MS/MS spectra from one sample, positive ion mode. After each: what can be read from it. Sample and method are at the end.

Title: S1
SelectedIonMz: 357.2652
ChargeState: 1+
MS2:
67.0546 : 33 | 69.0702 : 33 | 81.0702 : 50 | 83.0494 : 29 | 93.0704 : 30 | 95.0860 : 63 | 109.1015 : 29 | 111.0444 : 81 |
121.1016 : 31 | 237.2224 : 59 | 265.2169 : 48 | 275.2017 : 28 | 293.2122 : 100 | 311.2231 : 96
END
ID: Fragment formulas: 311.2231 C18H31O4+, 293.2122 C18H29O3+, 111.0444 C6H7O2+. Ion C20H37O5+, likely [M+H]+ of C20H36O5; structure open. RT = 421 s

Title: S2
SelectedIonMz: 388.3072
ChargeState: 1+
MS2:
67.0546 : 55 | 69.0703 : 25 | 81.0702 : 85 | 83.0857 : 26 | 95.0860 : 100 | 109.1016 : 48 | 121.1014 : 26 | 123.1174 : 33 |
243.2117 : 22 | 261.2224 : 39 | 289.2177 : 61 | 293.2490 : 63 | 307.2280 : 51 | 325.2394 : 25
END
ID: Assigned ions: 293.2490 C19H33O2+, 95.0860 C7H11+, 81.0702 C6H9+. Ion C21H42NO5+, likely [M+NH4]+ of C21H38O5; structure open. RT = 424 s

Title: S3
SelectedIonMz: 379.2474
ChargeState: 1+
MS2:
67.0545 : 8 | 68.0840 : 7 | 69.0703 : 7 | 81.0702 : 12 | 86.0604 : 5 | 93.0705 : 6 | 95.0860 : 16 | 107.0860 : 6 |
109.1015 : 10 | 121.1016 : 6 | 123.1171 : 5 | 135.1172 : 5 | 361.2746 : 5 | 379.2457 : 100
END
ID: Main product ions: 109.1015 C8H13+, 95.0860 C7H11+, 93.0705 C7H9+, 81.0702 C6H9+, 69.0703 C5H9+, 67.0545 C5H7+. Ion formula C22H35O5+; adduct and structure open. RT = 426 s

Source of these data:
Sample origin: Labrenzia alba
Mass spectrometer: Q Exactive Plus
Preparation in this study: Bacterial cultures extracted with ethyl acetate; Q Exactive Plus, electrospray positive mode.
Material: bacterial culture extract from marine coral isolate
Extract: ethyl acetate
Method: Q Exactive Plus, positive ESI
Study: 18 Bacterial Strains 03092020
Tags: marine, bacteria
